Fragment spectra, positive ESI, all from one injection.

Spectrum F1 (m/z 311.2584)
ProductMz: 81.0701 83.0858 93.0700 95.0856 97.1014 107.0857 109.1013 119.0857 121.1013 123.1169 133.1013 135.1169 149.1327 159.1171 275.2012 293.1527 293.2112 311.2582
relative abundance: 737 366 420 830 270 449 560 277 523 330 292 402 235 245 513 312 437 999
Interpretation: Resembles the [M+H]+ spectrum of FA 20:2 (m/z 309.2788); the precursor differs by +O -CH2. Likely C19H34O3, observed as [M+H]+. Treat the relationship as a lead only. It comes off at 9.8 min.
Peak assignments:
  81.0701: C6H9+
  83.0858: C6H11+
  93.0700: C7H9+
  95.0856: C7H11+
  97.1014: C7H13+
  107.0857: C8H11+
  109.1013: C8H13+
  119.0857: C9H11+ (loss of C10H24O3)
  121.1013: C9H13+ (loss of C10H22O3)
  123.1169: C9H15+ (loss of C10H20O3)
  135.1169: C10H15+ (loss of C9H20O3)
  149.1327: C11H17+ (loss of C8H18O3)
  311.2582: C19H35O3+ (precursor)

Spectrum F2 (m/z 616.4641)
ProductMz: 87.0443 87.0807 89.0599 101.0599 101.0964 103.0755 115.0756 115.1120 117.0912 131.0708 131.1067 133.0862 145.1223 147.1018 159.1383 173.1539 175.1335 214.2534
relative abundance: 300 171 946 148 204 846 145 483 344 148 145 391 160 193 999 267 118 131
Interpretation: Likely formula C30H62O11 ([M+NH4]+, ion C30H66NO11+). Likely class: Organooxygen compounds. Estimated probability 0.94. It comes off at 9.8 min.
Peak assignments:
  87.0443: C4H7O2+
  87.0807: C5H11O+
  89.0599: C4H9O2+
  101.0599: C5H9O2+
  101.0964: C6H13O+
  103.0755: C5H11O2+
  115.0756: C6H11O2+
  115.1120: C7H15O+
  117.0912: C6H13O2+
  131.0708: C6H11O3+
  131.1067: C7H15O2+
  145.1223: C8H17O2+
  147.1018: C7H15O3+
  159.1383: C9H19O2+
  173.1539: C10H21O2+
  175.1335: C9H19O3+
  214.2534: C14H32N+

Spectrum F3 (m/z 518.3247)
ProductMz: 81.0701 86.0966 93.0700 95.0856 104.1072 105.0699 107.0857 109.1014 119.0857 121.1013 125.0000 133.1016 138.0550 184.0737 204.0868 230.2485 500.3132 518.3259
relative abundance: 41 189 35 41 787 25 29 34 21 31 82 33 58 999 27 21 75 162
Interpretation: Fragments are those of a lysophosphatidylcholine. Mass fits LPC 18:3, C26H48NO7P, as [M+H]+. The chain is known only by its carbons and double bonds. It comes off at 9.8 min.
Peak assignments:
  81.0701: C6H9+
  86.0966: C5H12N+
  95.0856: C7H11+
  104.1072: C5H14NO+
  125.0000: C2H6O4P+
  138.0550: C7H8NO2+
  184.0737: C5H15NO4P+
  500.3132: C26H47NO6P+ (loss of H2O)
  518.3259: C26H49NO7P+ (precursor)

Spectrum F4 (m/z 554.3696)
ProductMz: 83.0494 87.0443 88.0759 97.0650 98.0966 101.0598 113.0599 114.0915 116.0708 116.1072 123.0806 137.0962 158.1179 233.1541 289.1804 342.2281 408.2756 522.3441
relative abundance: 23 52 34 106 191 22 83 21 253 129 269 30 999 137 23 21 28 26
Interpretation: Ion formula C30H52NO8+; adduct and structure open. Likely class: Organooxygen compounds. Estimated probability 0.98. It comes off at 9.6 min.
Peak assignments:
  87.0443: C4H7O2+
  97.0650: C6H9O+
  98.0966: C6H12N+
  113.0599: C6H9O2+
  116.0708: C5H10NO2+
  116.1072: C6H14NO+
  123.0806: C8H11O+
  158.1179: C8H16NO2+
  233.1541: C15H21O2+

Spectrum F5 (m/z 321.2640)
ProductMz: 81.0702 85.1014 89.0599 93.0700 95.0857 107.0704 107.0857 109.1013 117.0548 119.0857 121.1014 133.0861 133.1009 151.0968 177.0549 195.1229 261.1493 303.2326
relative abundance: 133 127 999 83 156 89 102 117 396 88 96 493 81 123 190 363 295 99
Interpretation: Likely formula C17H36O5 ([M+H]+, ion C17H37O5+). Likely class: Organooxygen compounds. Estimated probability 0.94. It comes off at 10.0 min.
Possible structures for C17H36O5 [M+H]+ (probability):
  2-[2-[2-(2-nonoxyethoxy)ethoxy]ethoxy]ethanol, CCCCCCCCCOCCOCCOCCOCCO, p=0.19
  none of these, p=0.81
Peak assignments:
  81.0702: C6H9+
  85.1014: C6H13+
  93.0700: C7H9+
  95.0857: C7H11+
  107.0704: C4H11O3+
  107.0857: C8H11+
  109.1013: C8H13+
  117.0548: C5H9O3+
  119.0857: C9H11+
  121.1014: C9H13+
  151.0968: C6H15O4+ (loss of C11H22O)
  195.1229: C8H19O5+ (loss of C9H18)

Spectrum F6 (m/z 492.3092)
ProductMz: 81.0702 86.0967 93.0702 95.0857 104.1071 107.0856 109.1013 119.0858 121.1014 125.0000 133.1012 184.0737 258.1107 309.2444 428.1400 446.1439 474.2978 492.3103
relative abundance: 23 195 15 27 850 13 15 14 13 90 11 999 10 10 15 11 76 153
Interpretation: LPC 16:2, C24H46NO7P, [M+H]+; lysophosphatidylcholine by its class-specific fragments. Double-bond position and branching are not determined. It comes off at 9.6 min.
Peak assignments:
  86.0967: C5H12N+
  104.1071: C5H14NO+
  125.0000: C2H6O4P+
  184.0737: C5H15NO4P+
  474.2978: C24H45NO6P+ (loss of H2O)
  492.3103: C24H47NO7P+ (precursor)

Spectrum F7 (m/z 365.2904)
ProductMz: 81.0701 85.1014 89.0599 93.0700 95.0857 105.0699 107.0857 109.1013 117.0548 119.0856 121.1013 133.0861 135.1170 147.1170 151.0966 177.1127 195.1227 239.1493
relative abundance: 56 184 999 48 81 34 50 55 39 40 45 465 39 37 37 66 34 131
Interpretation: Likely formula C19H40O6 ([M+H]+, ion C19H41O6+). Estimated probability 0.97. It comes off at 10.0 min.
Possible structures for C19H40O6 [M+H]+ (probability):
  3,6,9,12,15-Pentaoxatetracosan-1-ol, CCCCCCCCCOCCOCCOCCOCCOCCO, p=0.44
  CCCCCC(C)CCOCCOCCOCCOCCOCCO, p=0.06
  CCCCCCC(C)COCCOCCOCCOCCOCCO, p=0.04
  CC(C)CCCCCCOCCOCCOCCOCCOCCO, p=0.04
  CCC(C)CCCCCOCCOCCOCCOCCOCCO, p=0.03
  none of these, p=0.39
Peak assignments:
  81.0701: C6H9+
  85.1014: C6H13+
  89.0599: C4H9O2+
  93.0700: C7H9+
  95.0857: C7H11+
  107.0857: C8H11+
  109.1013: C8H13+
  119.0856: C9H11+
  121.1013: C9H13+
  177.1127: C8H17O4+ (loss of C11H24O2)
  239.1493: C10H23O6+ (loss of C9H18)

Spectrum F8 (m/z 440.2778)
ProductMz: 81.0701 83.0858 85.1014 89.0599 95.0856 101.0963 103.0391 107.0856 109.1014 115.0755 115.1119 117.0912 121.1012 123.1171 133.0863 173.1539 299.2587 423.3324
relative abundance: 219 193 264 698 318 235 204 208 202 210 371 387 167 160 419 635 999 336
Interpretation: lysophosphatidylethanolamine; LPE 15:0; C20H42NO7P; [M+H]+. The spectrum gives chain length, not branching or attachment site. It comes off at 10.0 min.
Peak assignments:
  81.0701: C6H9+
  83.0858: C6H11+
  85.1014: C6H13+
  89.0599: C4H9O2+
  95.0856: C7H11+
  101.0963: C6H13O+
  103.0391: C4H7O3+
  107.0856: C8H11+
  109.1014: C8H13+
  115.0755: C6H11O2+
  115.1119: C7H15O+
  117.0912: C6H13O2+
  121.1012: C9H13+
  123.1171: C9H15+
  173.1539: C10H21O2+
  299.2587: C18H35O3+ (loss of C2H8NO4P)

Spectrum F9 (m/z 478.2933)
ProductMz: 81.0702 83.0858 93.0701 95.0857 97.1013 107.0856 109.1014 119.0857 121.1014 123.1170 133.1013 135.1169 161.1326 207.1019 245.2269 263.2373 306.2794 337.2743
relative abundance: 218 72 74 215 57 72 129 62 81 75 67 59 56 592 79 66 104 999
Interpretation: [M+H]+ of LPE 18:2, C23H44NO7P (rule-based lipid annotation). The chain is known only by its carbons and double bonds. It comes off at 10.0 min.
Peak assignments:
  81.0702: C6H9+
  83.0858: C6H11+
  93.0701: C7H9+
  95.0857: C7H11+
  97.1013: C7H13+
  107.0856: C8H11+
  109.1014: C8H13+
  119.0857: C9H11+
  121.1014: C9H13+
  123.1170: C9H15+
  135.1169: C10H15+
  161.1326: C12H17+
  207.1019: C12H15O3+
  245.2269: C18H29+
  263.2373: C18H31O+
  306.2794: C20H36NO+ (loss of C3H9O6P)
  337.2743: C21H37O3+ (loss of C2H8NO4P)

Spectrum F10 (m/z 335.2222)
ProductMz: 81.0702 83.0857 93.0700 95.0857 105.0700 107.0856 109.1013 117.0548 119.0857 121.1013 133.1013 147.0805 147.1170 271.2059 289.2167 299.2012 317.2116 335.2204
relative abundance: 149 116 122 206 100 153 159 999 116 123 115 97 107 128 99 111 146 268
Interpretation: Ion formula C20H31O4+; adduct and structure open. Estimated probability 1.00. It comes off at 9.8 min.
Peak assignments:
  81.0702: C6H9+
  83.0857: C6H11+
  93.0700: C7H9+
  95.0857: C7H11+
  105.0700: C8H9+
  107.0856: C8H11+
  109.1013: C8H13+
  117.0548: C5H9O3+
  119.0857: C9H11+
  121.1013: C9H13+
  147.0805: C10H11O+ (loss of C10H20O3)
  147.1170: C11H15+ (loss of C9H16O4)
  271.2059: C19H27O+ (loss of CH2O2 + H2O)
  289.2167: C19H29O2+ (loss of CH2O2)
  299.2012: C20H27O2+ (loss of 2 H2O)
  317.2116: C20H29O3+ (loss of H2O)
  335.2204: C20H31O4+ (precursor)

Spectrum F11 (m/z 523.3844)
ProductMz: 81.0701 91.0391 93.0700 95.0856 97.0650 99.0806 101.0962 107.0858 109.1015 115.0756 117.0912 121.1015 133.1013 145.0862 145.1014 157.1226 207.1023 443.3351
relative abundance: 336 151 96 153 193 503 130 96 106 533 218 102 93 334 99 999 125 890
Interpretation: Ion formula C27H55O9+; adduct and structure open. Another ion of the same compound would help confirm this. Estimated probability 0.96. It comes off at 10.0 min.
Peak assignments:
  81.0701: C6H9+
  91.0391: C3H7O3+
  93.0700: C7H9+
  95.0856: C7H11+
  97.0650: C6H9O+
  99.0806: C6H11O+
  101.0962: C6H13O+
  107.0858: C8H11+
  109.1015: C8H13+
  115.0756: C6H11O2+
  117.0912: C6H13O2+
  121.1015: C9H13+
  145.0862: C7H13O3+
  145.1014: C11H13+
  157.1226: C9H17O2+
  207.1023: C12H15O3+

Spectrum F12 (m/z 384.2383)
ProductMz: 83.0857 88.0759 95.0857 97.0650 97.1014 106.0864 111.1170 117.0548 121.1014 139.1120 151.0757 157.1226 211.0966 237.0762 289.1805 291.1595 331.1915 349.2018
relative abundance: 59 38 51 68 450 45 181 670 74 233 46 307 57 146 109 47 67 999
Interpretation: Likely formula C20H30O6 ([M+NH4]+, ion C20H34NO6+). Estimated probability 0.99. It comes off at 9.7 min.
Peak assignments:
  83.0857: C6H11+
  95.0857: C7H11+
  97.0650: C6H9O+
  97.1014: C7H13+
  111.1170: C8H15+
  117.0548: C5H9O3+
  121.1014: C9H13+
  139.1120: C9H15O+
  151.0757: C9H11O2+
  157.1226: C9H17O2+
  211.0966: C11H15O4+ (loss of C9H19NO2)
  289.1805: C18H25O3+ (loss of C2H9NO3)
  291.1595: C17H23O4+ (loss of C3H11NO2)
  331.1915: C20H27O4+ (loss of 2 H2O + NH3)
  349.2018: C20H29O5+ (loss of H2O + NH3)

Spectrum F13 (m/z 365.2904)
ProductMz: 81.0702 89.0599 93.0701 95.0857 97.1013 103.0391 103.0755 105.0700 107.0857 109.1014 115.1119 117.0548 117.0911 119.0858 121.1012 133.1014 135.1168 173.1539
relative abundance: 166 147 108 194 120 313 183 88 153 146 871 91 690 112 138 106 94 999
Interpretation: Likely formula C19H40O6 ([M+H]+, ion C19H41O6+). Estimated probability 0.90. It comes off at 9.6 min.
Peak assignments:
  81.0702: C6H9+
  89.0599: C4H9O2+
  93.0701: C7H9+
  95.0857: C7H11+
  97.1013: C7H13+
  103.0391: C4H7O3+
  103.0755: C5H11O2+
  105.0700: C8H9+
  107.0857: C8H11+
  109.1014: C8H13+
  115.1119: C7H15O+
  117.0548: C5H9O3+
  117.0911: C6H13O2+
  119.0858: C9H11+
  121.1012: C9H13+
  135.1168: C10H15+
  173.1539: C10H21O2+ (loss of C9H20O4)

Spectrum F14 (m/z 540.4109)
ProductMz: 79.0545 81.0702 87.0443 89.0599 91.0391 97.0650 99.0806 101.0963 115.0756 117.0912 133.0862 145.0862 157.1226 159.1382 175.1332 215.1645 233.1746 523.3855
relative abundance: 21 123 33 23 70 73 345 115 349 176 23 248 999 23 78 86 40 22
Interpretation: Likely formula C27H54O9 ([M+NH4]+, ion C27H58NO9+). Likely class: Organooxygen compounds. Estimated probability 0.96. It comes off at 10.0 min.
Possible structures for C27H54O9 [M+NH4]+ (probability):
  C=CCOCC(C)OCC(C)OCC(C)OCC(C)OCC(C)OCC(C)OCC(C)OCC(C)O (in silico), p=0.20
  none of these, p=0.80
Peak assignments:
  81.0702: C6H9+
  91.0391: C3H7O3+
  97.0650: C6H9O+
  99.0806: C6H11O+
  101.0963: C6H13O+
  115.0756: C6H11O2+
  117.0912: C6H13O2+
  145.0862: C7H13O3+
  157.1226: C9H17O2+
  175.1332: C9H19O3+
  215.1645: C12H23O3+
  233.1746: C12H25O4+

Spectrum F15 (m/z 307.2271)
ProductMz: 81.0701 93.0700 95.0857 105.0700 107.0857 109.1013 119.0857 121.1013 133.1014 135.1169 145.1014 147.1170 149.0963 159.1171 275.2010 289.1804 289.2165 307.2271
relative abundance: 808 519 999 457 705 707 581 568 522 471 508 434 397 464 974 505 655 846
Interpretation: Ion formula C19H31O3+; adduct and structure open. Estimated probability 1.00. It comes off at 9.8 min.
Peak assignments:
  81.0701: C6H9+
  93.0700: C7H9+
  95.0857: C7H11+
  105.0700: C8H9+
  107.0857: C8H11+
  109.1013: C8H13+ (loss of C11H18O3)
  119.0857: C9H11+ (loss of C10H20O3)
  121.1013: C9H13+ (loss of C10H18O3)
  135.1169: C10H15+ (loss of C9H16O3)
  145.1014: C11H13+ (loss of C8H18O3)
  147.1170: C11H15+ (loss of C8H16O3)
  149.0963: C10H13O+ (loss of C9H18O2)
  159.1171: C12H15+ (loss of C7H16O3)
  275.2010: C18H27O2+ (loss of CH4O)
  289.2165: C19H29O2+ (loss of H2O)
  307.2271: C19H31O3+ (precursor)

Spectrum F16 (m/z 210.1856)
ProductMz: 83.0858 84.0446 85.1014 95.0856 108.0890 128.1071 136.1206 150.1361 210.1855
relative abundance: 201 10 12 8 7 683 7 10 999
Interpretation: Ion formula C13H24NO+; adduct and structure open. Estimated probability 1.00. It comes off at 9.8 min.
Peak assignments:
  83.0858: C6H11+ (loss of C7H13NO)
  128.1071: C7H14NO+ (loss of C6H10)
  210.1855: C13H24NO+ (precursor)

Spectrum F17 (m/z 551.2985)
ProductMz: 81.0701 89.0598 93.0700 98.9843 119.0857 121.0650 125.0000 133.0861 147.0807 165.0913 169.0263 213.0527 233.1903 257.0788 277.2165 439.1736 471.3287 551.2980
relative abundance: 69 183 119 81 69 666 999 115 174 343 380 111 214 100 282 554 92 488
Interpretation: Likely formula C26H47O10P ([M+H]+, ion C26H48O10P+). Estimated probability 0.92. It comes off at 9.6 min.
Possible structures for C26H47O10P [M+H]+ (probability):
  CC(C)(C)CC(C)(C)c1ccc(OCCOCCOCCOCCOCCOCCOP(=O)(O)O)cc1 (in silico), p=0.15
  none of these, p=0.85
Peak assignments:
  81.0701: C6H9+
  89.0598: C4H9O2+
  93.0700: C7H9+
  98.9843: H4O4P+
  119.0857: C9H11+
  121.0650: C8H9O+
  125.0000: C2H6O4P+
  147.0807: C10H11O+
  165.0913: C10H13O2+
  169.0263: C4H10O5P+
  213.0527: C6H14O6P+
  233.1903: C16H25O+
  257.0788: C8H18O7P+
  277.2165: C18H29O2+
  439.1736: C18H32O10P+ (loss of C8H16)
  551.2980: C26H48O10P+ (precursor)

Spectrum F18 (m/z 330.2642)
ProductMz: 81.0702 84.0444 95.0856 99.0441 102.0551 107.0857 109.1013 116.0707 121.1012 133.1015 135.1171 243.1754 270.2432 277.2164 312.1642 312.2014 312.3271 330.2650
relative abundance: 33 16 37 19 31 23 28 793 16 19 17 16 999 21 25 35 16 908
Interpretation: Ion formula C18H36NO4+; adduct and structure open. Estimated probability 1.00. It comes off at 9.6 min.
Possible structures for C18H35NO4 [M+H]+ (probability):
  3-[2-carboxyethyl(dodecyl)amino]propanoic acid, CCCCCCCCCCCCN(CCC(=O)O)CCC(=O)O, p=0.07
  CCCCCCCCCCCCNC(C(=O)O)C(C)OC(C)=O, p=0.05
  none of these, p=0.88
Peak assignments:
  116.0707: C5H10NO2+
  270.2432: C16H32NO2+ (loss of C2H4O2)
  330.2650: C18H36NO4+ (precursor)

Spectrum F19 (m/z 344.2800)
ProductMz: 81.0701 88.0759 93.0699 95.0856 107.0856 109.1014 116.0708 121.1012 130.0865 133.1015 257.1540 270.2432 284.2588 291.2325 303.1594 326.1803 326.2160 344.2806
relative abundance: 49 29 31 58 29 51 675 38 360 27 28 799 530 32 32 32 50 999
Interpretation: Ion formula C19H38NO4+; adduct and structure open. Estimated probability 1.00. It comes off at 9.8 min.
Peak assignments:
  81.0701: C6H9+
  95.0856: C7H11+
  109.1014: C8H13+
  116.0708: C5H10NO2+
  121.1012: C9H13+
  130.0865: C6H12NO2+
  270.2432: C16H32NO2+ (loss of C3H6O2)
  284.2588: C17H34NO2+ (loss of C2H4O2)
  291.2325: C19H31O2+ (loss of 2 H2O + NH3)
  344.2806: C19H38NO4+ (precursor)

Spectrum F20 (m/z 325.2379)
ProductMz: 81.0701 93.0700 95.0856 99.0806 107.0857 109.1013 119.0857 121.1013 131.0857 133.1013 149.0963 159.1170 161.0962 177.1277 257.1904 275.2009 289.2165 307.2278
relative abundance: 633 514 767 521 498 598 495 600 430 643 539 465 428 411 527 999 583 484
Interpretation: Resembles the [M+H-H2O]+ spectrum of FA 18:2;O3 (m/z 311.2217); the precursor differs by +CH2. Ion formula C19H33O4+. The formula is firmer than the structure. It comes off at 9.8 min.
Peak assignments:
  81.0701: C6H9+
  93.0700: C7H9+
  95.0856: C7H11+
  107.0857: C8H11+
  109.1013: C8H13+
  119.0857: C9H11+
  121.1013: C9H13+
  131.0857: C10H11+ (loss of C9H22O4)
  149.0963: C10H13O+ (loss of C9H20O3)
  159.1170: C12H15+ (loss of C7H18O4)
  177.1277: C12H17O+ (loss of C7H16O3)
  257.1904: C18H25O+ (loss of CH8O3)
  275.2009: C18H27O2+ (loss of CH6O2)
  289.2165: C19H29O2+ (loss of 2 H2O)
  307.2278: C19H31O3+ (loss of H2O)

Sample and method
Source given for the study: environmental samples
Mass spectrometer: Q Exactive
Preparation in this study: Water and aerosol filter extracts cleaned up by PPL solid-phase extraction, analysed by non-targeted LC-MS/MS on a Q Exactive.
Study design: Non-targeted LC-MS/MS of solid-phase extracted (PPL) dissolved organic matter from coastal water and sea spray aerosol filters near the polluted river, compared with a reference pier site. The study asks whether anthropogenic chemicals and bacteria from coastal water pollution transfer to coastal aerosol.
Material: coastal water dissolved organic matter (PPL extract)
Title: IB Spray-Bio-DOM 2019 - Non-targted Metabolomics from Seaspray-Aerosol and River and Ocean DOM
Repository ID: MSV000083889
